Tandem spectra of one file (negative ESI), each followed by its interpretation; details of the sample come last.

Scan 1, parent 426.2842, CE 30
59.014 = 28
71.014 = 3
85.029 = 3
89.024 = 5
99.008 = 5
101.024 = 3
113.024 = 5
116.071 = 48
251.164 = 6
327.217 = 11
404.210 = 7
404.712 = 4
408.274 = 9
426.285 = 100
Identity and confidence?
Likely formula C23H41NO6 ([M-H]-, ion C23H40NO6-). RT 237 s.
Assigned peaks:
m/z 59.014 C2H3O2-
m/z 71.014 C3H3O2-
m/z 85.029 C4H5O2-
m/z 89.024 C3H5O3-
m/z 99.008 C4H3O3-
m/z 101.024 C4H5O3-
m/z 113.024 C5H5O3-
m/z 116.071 C5H10NO2-
m/z 251.164 C15H23O3- (C8H17NO3 lost)
m/z 327.217 C18H31O5- (C5H9NO lost)
m/z 408.274 C23H38NO5- (H2O lost)
m/z 426.285 C23H40NO6- (precursor)

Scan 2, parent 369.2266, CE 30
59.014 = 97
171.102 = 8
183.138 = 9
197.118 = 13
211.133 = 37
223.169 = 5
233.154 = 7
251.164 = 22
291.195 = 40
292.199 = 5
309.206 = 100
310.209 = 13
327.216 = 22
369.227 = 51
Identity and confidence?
Composition C20H33O6-; not identified further. RT 238 s.
Assigned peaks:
m/z 59.014 C2H3O2-
m/z 171.102 C9H15O3- (C11H18O3 lost)
m/z 183.138 C11H19O2- (C9H14O4 lost)
m/z 197.118 C11H17O3- (C9H16O3 lost)
m/z 211.133 C12H19O3- (C8H14O3 lost)
m/z 223.169 C14H23O2- (C6H10O4 lost)
m/z 233.154 C15H21O2- (C5H12O4 lost)
m/z 251.164 C15H23O3- (C5H10O3 lost)
m/z 291.195 C18H27O3- (C2H6O3 lost)
m/z 309.206 C18H29O4- (C2H4O2 lost)
m/z 327.216 C18H31O5- (C2H2O lost)
m/z 369.227 C20H33O6- (precursor)

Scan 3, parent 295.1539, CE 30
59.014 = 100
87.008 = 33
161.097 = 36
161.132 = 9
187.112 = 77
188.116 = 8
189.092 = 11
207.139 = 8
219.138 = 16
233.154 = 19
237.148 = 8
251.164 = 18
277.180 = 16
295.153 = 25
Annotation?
Composition C16H23O5-; not identified further. RT 238 s.
Assigned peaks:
m/z 59.014 C2H3O2-
m/z 87.008 C3H3O3-
m/z 161.097 C11H13O- (C5H10O4 lost)
m/z 161.132 C12H17- (C4H6O5 lost)
m/z 187.112 C13H15O- (C3H8O4 lost)
m/z 189.092 C12H13O2- (C4H10O3 lost)
m/z 207.139 C13H19O2- (C3H4O3 lost)
m/z 219.138 C14H19O2- (C2H4O3 lost)
m/z 233.154 C15H21O2- (CH2O3 lost)
m/z 237.148 C14H21O3- (C2H2O2 lost)
m/z 251.164 C15H23O3- (CO2 lost)
m/z 295.153 C16H23O5- (precursor)

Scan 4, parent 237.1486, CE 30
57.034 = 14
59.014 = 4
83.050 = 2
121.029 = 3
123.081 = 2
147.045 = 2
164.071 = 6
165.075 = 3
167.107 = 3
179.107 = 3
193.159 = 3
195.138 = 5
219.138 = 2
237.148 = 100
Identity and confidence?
Likely formula C14H22O3 ([M-H]-, ion C14H21O3-). RT 238 s.
Assigned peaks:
m/z 57.034 C3H5O- (C11H16O2 lost)
m/z 59.014 C2H3O2- (C12H18O lost)
m/z 83.050 C5H7O- (C9H14O2 lost)
m/z 121.029 C7H5O2- (C7H16O lost)
m/z 123.081 C8H11O- (C6H10O2 lost)
m/z 167.107 C10H15O2- (C4H6O lost)
m/z 179.107 C11H15O2- (C3H6O lost)
m/z 193.159 C13H21O- (CO2 lost)
m/z 195.138 C12H19O2- (C2H2O lost)
m/z 219.138 C14H19O2- (H2O lost)
m/z 237.148 C14H21O3- (precursor)

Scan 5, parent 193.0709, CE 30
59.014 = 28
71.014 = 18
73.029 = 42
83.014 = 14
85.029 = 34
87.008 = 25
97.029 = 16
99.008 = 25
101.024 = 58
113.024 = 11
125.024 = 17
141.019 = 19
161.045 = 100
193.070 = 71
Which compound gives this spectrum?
Tentative: Quebrachitol (C7H14O6, [M-H]-), COC1C(O)C(O)C(O)C(O)C1O, or a close isomer. Isomers are not excluded. Compound class: Organooxygen compounds. RT 238 s.
Assigned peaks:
m/z 59.014 C2H3O2- (C5H10O4 lost)
m/z 71.014 C3H3O2- (C4H10O4 lost)
m/z 73.029 C3H5O2- (C4H8O4 lost)
m/z 83.014 C4H3O2- (C3H10O4 lost)
m/z 85.029 C4H5O2- (C3H8O4 lost)
m/z 87.008 C3H3O3- (C4H10O3 lost)
m/z 97.029 C5H5O2- (C2H8O4 lost)
m/z 99.008 C4H3O3- (C3H10O3 lost)
m/z 101.024 C4H5O3- (C3H8O3 lost)
m/z 113.024 C5H5O3- (C2H8O3 lost)
m/z 125.024 C6H5O3- (CH8O3 lost)
m/z 141.019 C6H5O4- (CH8O2 lost)
m/z 161.045 C6H9O5- (CH4O lost)
m/z 193.070 C7H13O6- (precursor)

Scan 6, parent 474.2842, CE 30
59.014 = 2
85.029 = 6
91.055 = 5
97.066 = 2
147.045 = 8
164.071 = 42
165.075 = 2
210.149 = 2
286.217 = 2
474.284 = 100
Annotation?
Likely formula C27H41NO6 ([M-H]-, ion C27H40NO6-). Likely class: Carboxylic acids and derivatives. RT 238 s.
Assigned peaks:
m/z 85.029 C4H5O2-
m/z 91.055 C7H7-
m/z 147.045 C9H7O2-
m/z 164.071 C9H10NO2-
m/z 210.149 C12H20NO2-
m/z 286.217 C19H28NO- (C8H12O5 lost)
m/z 474.284 C27H40NO6- (precursor)

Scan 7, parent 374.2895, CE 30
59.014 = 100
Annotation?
Composition C20H40NO5-; not identified further. RT 239 s.
Assigned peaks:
m/z 59.014 C2H3O2-

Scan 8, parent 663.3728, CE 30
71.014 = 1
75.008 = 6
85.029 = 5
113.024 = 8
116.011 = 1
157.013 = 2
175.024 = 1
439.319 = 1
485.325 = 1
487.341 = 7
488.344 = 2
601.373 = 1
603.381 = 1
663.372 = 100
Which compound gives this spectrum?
Likely formula C36H56O11 ([M-H]-, ion C36H55O11-). Likely class: Prenol lipids. RT 239 s.
Assigned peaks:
m/z 71.014 C3H3O2-
m/z 75.008 C2H3O3-
m/z 85.029 C4H5O2-
m/z 113.024 C5H5O3-
m/z 157.013 C6H5O5-
m/z 175.024 C6H7O6-
m/z 439.319 C29H43O3-
m/z 485.325 C30H45O5- (C6H10O6 lost)
m/z 487.341 C30H47O5- (C6H8O6 lost)
m/z 601.373 C35H53O8- (CH2O3 lost)
m/z 663.372 C36H55O11- (precursor)

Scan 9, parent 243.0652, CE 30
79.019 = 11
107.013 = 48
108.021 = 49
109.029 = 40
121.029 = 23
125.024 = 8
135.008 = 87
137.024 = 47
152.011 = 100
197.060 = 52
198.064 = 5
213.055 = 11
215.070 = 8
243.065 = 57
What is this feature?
Composition C14H11O4-; not identified further. Likely class: Benzene and substituted derivatives. RT 239 s.
Assigned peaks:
m/z 79.019 C5H3O- (C9H8O3 lost)
m/z 108.021 C6H4O2-•
m/z 109.029 C6H5O2- (C8H6O2 lost)
m/z 121.029 C7H5O2- (C7H6O2 lost)
m/z 125.024 C6H5O3- (C8H6O lost)
m/z 137.024 C7H5O3- (C7H6O lost)
m/z 152.011 C7H4O4-•
m/z 197.060 C13H9O2- (CH2O2 lost)
m/z 213.055 C13H9O3- (CH2O lost)
m/z 215.070 C13H11O3- (CO lost)
m/z 243.065 C14H11O4- (precursor)

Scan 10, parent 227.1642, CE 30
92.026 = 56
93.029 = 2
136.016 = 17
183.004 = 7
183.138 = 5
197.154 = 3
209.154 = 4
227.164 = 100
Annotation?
Likely formula C13H24O3 ([M-H]-, ion C13H23O3-). RT 239 s.
Assigned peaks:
m/z 92.026 C6H4O-•
m/z 183.138 C11H19O2- (C2H4O lost)
m/z 197.154 C12H21O2- (CH2O lost)
m/z 209.154 C13H21O2- (H2O lost)
m/z 227.164 C13H23O3- (precursor)

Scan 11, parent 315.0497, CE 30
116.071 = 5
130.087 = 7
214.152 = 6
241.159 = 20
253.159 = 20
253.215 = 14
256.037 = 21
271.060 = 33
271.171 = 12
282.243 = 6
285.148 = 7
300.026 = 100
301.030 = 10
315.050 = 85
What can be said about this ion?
Composition C16H11O7-; not identified further. RT 240 s.
Assigned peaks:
m/z 256.037 C14H8O5-•
m/z 271.060 C15H11O5- (CO2 lost)
m/z 300.026 C15H8O7-•
m/z 315.050 C16H11O7- (precursor)

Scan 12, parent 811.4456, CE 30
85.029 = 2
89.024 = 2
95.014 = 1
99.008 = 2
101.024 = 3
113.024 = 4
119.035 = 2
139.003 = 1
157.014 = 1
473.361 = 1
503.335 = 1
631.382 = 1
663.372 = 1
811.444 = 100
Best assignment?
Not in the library, but it fragments like Zingibroside R1 (CC1(C)CCC2(C(=O)O)CCC3(C)C(=CCC4C5(C)CCC(OC6OC(C(=O)O)C(O)C(O)C6OC6OC(CO)C(O)C(O)C6O)C(C)(C)C5CCC43C)C2C1) offset by +18.0106 = +H2O. That gives C42H67O15-. The scaffold is a hypothesis. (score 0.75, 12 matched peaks). RT 240 s.
Assigned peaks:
m/z 85.029 C4H5O2-
m/z 89.024 C3H5O3-
m/z 95.014 C5H3O2-
m/z 99.008 C4H3O3-
m/z 101.024 C4H5O3-
m/z 113.024 C5H5O3-
m/z 119.035 C4H7O4-
m/z 157.014 C6H5O5-
m/z 473.361 C30H49O4-
m/z 631.382 C36H55O9- (C6H12O6 lost)
m/z 811.444 C42H67O15- (precursor)

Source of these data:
Sample origin: Medicago sativa (alfalfa silage)
MS platform: Thermo Orbitrap Exploris 120
Preparation in this study: Freeze-dried silage extracted with methanol:acetonitrile:water (2:2:1) with internal standards, sonicated. Kinetex C18 UPLC, Orbitrap Exploris 120, positive and negative ESI, data-dependent MS/MS.
Run details: method: negative mode; treatment: no inoculation (water spray control); material: alfalfa silage; factor: No inoculation; chromatography: Reversed phase; Phenomenex Kinetex HILIC (50 x 2.1 mm, 2.6 μm)
Dataset: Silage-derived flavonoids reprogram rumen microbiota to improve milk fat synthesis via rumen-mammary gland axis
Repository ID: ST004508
